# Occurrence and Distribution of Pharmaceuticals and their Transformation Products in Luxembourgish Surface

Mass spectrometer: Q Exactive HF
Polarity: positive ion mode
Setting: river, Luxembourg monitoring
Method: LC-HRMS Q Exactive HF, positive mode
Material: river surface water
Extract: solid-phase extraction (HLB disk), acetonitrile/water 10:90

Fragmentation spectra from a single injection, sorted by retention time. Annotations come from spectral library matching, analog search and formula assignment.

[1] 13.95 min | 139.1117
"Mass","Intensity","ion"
"139.1119","999","C9H15O+ precursor"
"121.1013","387","C9H13+ loss of H2O"
"97.0650","384","C6H9O+ loss of C3H6"
"69.0336","228","C4H5O+ loss of C5H10"
"93.0701","200","C7H9+ loss of C2H6O"
"95.0857","126","C7H11+ loss of C2H4O"
"111.0805","117","C7H11O+ loss of C2H4"
"83.0492","99","C5H7O+ loss of C4H8"
"121.0650","87",""
"79.0543","68","C6H7+ loss of C3H8O"
"121.0397","56",""
"67.0544","50","C5H7+ loss of C4H8O"
"69.0699","49","C5H9+ loss of C4H6O"
"55.0181","44","C3H3O+ loss of C6H12"
Result: Ion formula C9H15O+; adduct and structure open. Estimated probability 0.99.

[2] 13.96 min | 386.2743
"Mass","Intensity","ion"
"89.0599","999","C4H9O2+"
"133.0860","245","C6H13O3+"
"177.1122","192","C8H17O4+"
"59.0494","138","C3H7O+"
"103.0754","86","C5H11O2+"
"386.2702","59",""
"87.0443","56","C4H7O2+"
"147.1020","40","C7H15O3+"
"368.2457","37",""
"368.1844","37",""
"368.1568","32",""
"138.1280","30",""
"195.0925","27",""
"185.0524","27",""
Result: Ion C17H40NO8+, likely [M+NH4]+ of C17H36O8; structure open. Likely class: Organooxygen compounds. Estimated probability 0.95.
Ranked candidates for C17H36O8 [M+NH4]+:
- CC(O)COC(C)COC(C)COCCOCCOCCOCCO (in silico): 7%
- CC(CO)OCC(C)OCC(C)OCCOCCOCCOCCO (in silico): 6%
- other: 87%

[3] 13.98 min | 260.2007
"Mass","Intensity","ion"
"58.0654","999","C3H8N+ dimethyliminium"
"121.0649","151","C8H9O+"
"215.1432","117","C15H19O+ loss of C2H7N"
"147.0806","83","C10H11O+"
"260.2008","70","C17H26NO+ precursor"
"173.0963","29","C12H13O+ loss of C5H13N"
"159.0807","21","C11H11O+"
Result: C17H27NO2, seen as [M+H-H2O]+. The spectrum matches Venlafaxine, COc1ccc(C(CN(C)C)C2(O)CCCCC2)cc1 (MSI level 2). Class: Phenol ethers.

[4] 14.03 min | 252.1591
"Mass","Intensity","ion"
"234.1490","999","C14H20NO2+ loss of H2O"
"164.1073","745","C10H14NO+ loss of C4H8O2"
"192.1386","579","C12H18NO+ loss of C2H4O2"
"252.1591","528","C14H22NO3+ precursor"
"178.1229","476","C11H16NO+ loss of C3H6O2"
"194.1179","232","C11H16NO2+ loss of C3H6O"
"97.0650","190","C6H9O+"
"176.1072","190","C11H14NO+ loss of C3H8O2"
"126.0915","166","C7H12NO+"
"206.1538","115","C13H20NO+ loss of CH2O2"
"109.0651","74","C7H9O+"
"206.1173","68","C12H16NO2+ loss of C2H6O"
"127.0123","65",""
"69.0699","58","C5H9+"
Result: Ion C14H22NO3+, likely [M+H]+ of C14H21NO3; structure open. Estimated probability 0.84.

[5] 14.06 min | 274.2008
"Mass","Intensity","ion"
"214.1804","999","C12H24NO2+ loss of C2H4O2"
"274.2009","741","C14H28NO4+ precursor"
"116.0708","315","C5H10NO2+"
"102.0552","274","C4H8NO2+"
"162.0763","176","C6H12NO4+"
"114.0552","110","C5H8NO2+"
"71.0857","109","C5H11+"
"57.0705","75","C4H9+"
"256.0954","29",""
"210.0860","28",""
"228.0770","22",""
"84.0446","21",""
"200.0821","20",""
Result: Ion C14H28NO4+, likely [M+H]+ of C14H27NO4; structure open. Likely class: Carboxylic acids and derivatives. Estimated probability 0.96.
Ranked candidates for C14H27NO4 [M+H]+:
- 3-[2-carboxyethyl(octyl)amino]propanoic acid, CCCCCCCCN(CCC(=O)O)CCC(=O)O: 36%
- 3-[2-carboxyethyl(2-ethylhexyl)amino]propanoic acid, CCCCC(CC)CN(CCC(=O)O)CCC(=O)O: 18%
- other: 46%

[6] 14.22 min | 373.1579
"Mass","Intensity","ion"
"178.0323","999","C9H8NOS+"
"72.0809","124","C4H10N+ (piece *CCN(C)C)"
"373.1599","48","C20H25N2O3S+ precursor"
"315.1779","46",""
"223.0901","43","C11H15N2OS+"
"328.1002","26",""
Result: Desacetyldiltiazem, COc1ccc(C2Sc3ccccc3N(CCN(C)C)C(=O)C2O)cc1; C20H24N2O3S, [M+H]+. No standard was run. Estimated probability 0.99.
Ranked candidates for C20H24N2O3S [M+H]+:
- Desacetyldiltiazem, COc1ccc(C2Sc3ccccc3N(CCN(C)C)C(=O)C2O)cc1: 99%
- other: 1%

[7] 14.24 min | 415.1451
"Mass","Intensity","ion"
"398.1185","999","C17H18F6NO3+ loss of NH3"
"415.1450","553","C17H21F6N2O3+ precursor"
"98.0965","331","C6H12N+ (piece *CC1CCCCN1)"
"301.0292","93","C11H7F6O3+ (piece *C(=O)c1cc(OCC(F)(F)F)ccc1OCC(F)(F)F)"
"81.0700","71","C6H9+"
"84.0809","20",""
Result: flecainide, O=C(NCC1CCCCN1)c1cc(OCC(F)(F)F)ccc1OCC(F)(F)F; C17H20F6N2O3, [M+H]+. No standard was run. Likely class: Benzene and substituted derivatives. Estimated probability 0.95.
Ranked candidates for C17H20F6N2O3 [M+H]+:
- flecainide, O=C(NCC1CCCCN1)c1cc(OCC(F)(F)F)ccc1OCC(F)(F)F: 95%
- other: 5%

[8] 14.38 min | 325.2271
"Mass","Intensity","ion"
"86.0965","999","C5H12N+"
"91.0544","426","C7H7+"
"233.1649","338","C14H21N2O+ loss of C7H8"
"109.0450","283",""
"262.1027","204",""
"325.2275","120","C21H29N2O+ precursor"
"84.0809","62","C5H10N+"
"58.0654","39","C3H8N+"
"116.0496","37",""
"234.0715","24",""
"307.1610","23",""
"182.0271","20",""
Result: Level 3: C21H29N2O | [M]+ | Denatonium or isomer | N(C(=O)C[N+](CC)(CC)Cc1ccccc1)c1c(C)cccc1C

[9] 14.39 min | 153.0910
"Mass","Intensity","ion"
"111.0442","999","C6H7O2+ loss of C3H6"
"153.0912","812","C9H13O2+ precursor"
"106.9639","215",""
"107.0857","205","C8H11+ loss of CH2O2"
"135.0806","150","C9H11O+ loss of H2O"
"125.0963","144","C8H13O+ loss of CO"
"104.9483","139",""
"111.0805","131","C7H11O+ loss of C2H2O"
"83.0492","92","C5H7O+ loss of C4H6O"
"55.0545","89","C4H7+ loss of C5H6O2"
"93.0700","80","C7H9+ loss of C2H4O2"
"57.0337","79","C3H5O+ loss of C6H8O"
"125.0598","67","C7H9O2+ loss of C2H4"
"120.9795","62",""
Result: Ion formula C9H13O2+; adduct and structure open. Estimated probability 0.99.

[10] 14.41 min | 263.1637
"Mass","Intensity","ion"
"263.1639","999","C16H23O3+ precursor"
"245.1536","775","C16H21O2+ loss of H2O"
"217.1588","541","C15H21O+ loss of CH2O2"
"203.1433","332","C14H19O+ loss of C2H4O2"
"217.1226","293","C14H17O2+ loss of C2H6O"
"245.1171","256",""
"147.0806","205","C10H11O+"
"161.1326","203","C12H17+"
"203.1068","182","C13H15O2+ loss of C3H8O"
"109.0286","176","C6H5O2+"
"175.1120","167","C12H15O+ loss of C4H8O2"
"185.1327","162","C14H17+ loss of C2H6O3"
"189.1274","162","C13H17O+ loss of C3H6O2"
"221.1539","140","C14H21O2+ loss of C2H2O"
Result: Ion formula C16H23O3+; adduct and structure open. Estimated probability 1.00.

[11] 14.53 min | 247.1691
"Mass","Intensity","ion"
"247.1692","999","C16H23O2+ precursor"
"205.1589","183","C14H21O+ loss of C2H2O"
"229.1589","183","C16H21O+ loss of H2O"
"187.1483","177","C14H19+ loss of C2H4O2"
"201.1276","160","C14H17O+ loss of C2H6O"
"187.1119","149","C13H15O+ loss of C3H8O"
"229.1226","123",""
"189.1276","122","C13H17O+ loss of C3H6O"
"147.1171","114","C11H15+"
"201.1639","106","C15H21+ loss of CH2O2"
"173.0963","103","C12H13O+ loss of C4H10O"
"173.1326","100","C13H17+ loss of C3H6O2"
"111.0805","92","C7H11O+"
"188.0905","89",""
Result: Ion formula C16H23O2+; adduct and structure open. Estimated probability 1.00.

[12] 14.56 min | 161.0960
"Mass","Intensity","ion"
"161.0963","999","C11H13O+ precursor"
"133.1013","171","C10H13+ loss of CO"
"105.0701","145","C8H9+ loss of C3H4O"
"133.0649","135","C9H9O+ loss of C2H4"
"119.0857","120","C9H11+ loss of C2H2O"
"146.0728","93","C10H10O+•"
"143.0857","70","C11H11+ loss of H2O"
"91.0544","29","C7H7+ loss of C4H6O"
"115.0542","17","C9H7+ loss of C2H6O"
"117.0701","16","C9H9+ loss of C2H4O"
"69.0337","16","C4H5O+ loss of C7H8"
"69.0700","13","C5H9+ loss of C6H4O"
"119.0494","12","C8H7O+ loss of C3H6"
"131.0856","11","C10H11+ loss of CH2O"
Result: Ion formula C11H13O+; adduct and structure open. Estimated probability 0.99.
